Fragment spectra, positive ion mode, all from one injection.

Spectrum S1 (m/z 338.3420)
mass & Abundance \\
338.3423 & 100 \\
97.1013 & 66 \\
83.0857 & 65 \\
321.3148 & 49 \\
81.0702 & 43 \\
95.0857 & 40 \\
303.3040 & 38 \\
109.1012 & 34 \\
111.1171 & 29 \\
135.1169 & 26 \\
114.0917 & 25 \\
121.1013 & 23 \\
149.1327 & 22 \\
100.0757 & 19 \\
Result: Composition C22H44NO+; not identified further. Class: Fatty Acyls. Retention time: 687 s.
Fragment ions: 81.0702 C6H9+; 83.0857 C6H11+; 95.0857 C7H11+; 97.1013 C7H13+; 100.0757 C5H10NO+; 109.1012 C8H13+; 111.1171 C8H15+; 114.0917 C6H12NO+; 121.1013 C9H13+; 135.1169 C10H15+; 149.1327 C11H17+ (loss of C11H27NO); 303.3040 C22H39+ (loss of H2O + NH3); 321.3148 C22H41O+ (loss of NH3); 338.3423 C22H44NO+ precursor

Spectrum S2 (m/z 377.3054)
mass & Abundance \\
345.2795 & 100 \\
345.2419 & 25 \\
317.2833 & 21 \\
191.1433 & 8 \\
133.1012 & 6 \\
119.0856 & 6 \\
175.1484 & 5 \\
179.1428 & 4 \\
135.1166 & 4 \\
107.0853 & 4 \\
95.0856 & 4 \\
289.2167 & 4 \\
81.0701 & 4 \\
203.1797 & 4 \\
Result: Composition C24H41O3+; not identified further. Retention time: 691 s.
Fragment ions: 81.0701 C6H9+; 95.0856 C7H11+; 107.0853 C8H11+; 119.0856 C9H11+; 133.1012 C10H13+; 135.1166 C10H15+; 175.1484 C13H19+; 179.1428 C12H19O+ (loss of C12H22O2); 191.1433 C13H19O+ (loss of C11H22O2); 289.2167 C19H29O2+ (loss of C5H12O); 317.2833 C22H37O+ (loss of C2H4O2); 345.2795 C23H37O2+ (loss of CH4O)

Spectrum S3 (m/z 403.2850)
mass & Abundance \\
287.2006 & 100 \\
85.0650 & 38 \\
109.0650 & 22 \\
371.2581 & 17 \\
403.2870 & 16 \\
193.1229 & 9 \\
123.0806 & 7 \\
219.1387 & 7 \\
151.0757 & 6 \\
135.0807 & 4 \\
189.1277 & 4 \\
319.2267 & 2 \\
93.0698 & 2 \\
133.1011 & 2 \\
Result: Composition C25H39O4+; not identified further. Class: Steroids and steroid derivatives. Retention time: 693 s.
Fragment ions: 85.0650 C5H9O+; 109.0650 C7H9O+; 123.0806 C8H11O+; 135.0807 C9H11O+; 151.0757 C9H11O2+; 189.1277 C13H17O+; 193.1229 C12H17O2+; 219.1387 C14H19O2+ (loss of C11H20O2); 287.2006 C19H27O2+ (loss of C6H12O2); 371.2581 C24H35O3+ (loss of CH4O); 403.2870 C25H39O4+ precursor

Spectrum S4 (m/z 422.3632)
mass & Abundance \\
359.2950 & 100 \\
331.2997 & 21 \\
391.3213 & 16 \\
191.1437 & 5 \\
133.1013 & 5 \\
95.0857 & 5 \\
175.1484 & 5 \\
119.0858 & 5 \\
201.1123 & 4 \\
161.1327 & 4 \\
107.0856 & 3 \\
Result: Composition C26H48NO3+; not identified further. Retention time: 704 s.
Fragment ions: 95.0857 C7H11+; 119.0858 C9H11+; 133.1013 C10H13+; 175.1484 C13H19+; 191.1437 C13H19O+; 331.2997 C23H39O+ (loss of C3H9NO2); 359.2950 C24H39O2+ (loss of C2H9NO); 391.3213 C25H43O3+ (loss of CH5N)

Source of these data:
Source given for the study: environmental samples
Acquired on: Q Exactive
Preparation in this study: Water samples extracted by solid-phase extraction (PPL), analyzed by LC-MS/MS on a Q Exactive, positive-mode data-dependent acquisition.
Setting: coral reef, Moorea
Material: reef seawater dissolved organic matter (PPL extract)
Extract: solid-phase extraction (PPL)
Title: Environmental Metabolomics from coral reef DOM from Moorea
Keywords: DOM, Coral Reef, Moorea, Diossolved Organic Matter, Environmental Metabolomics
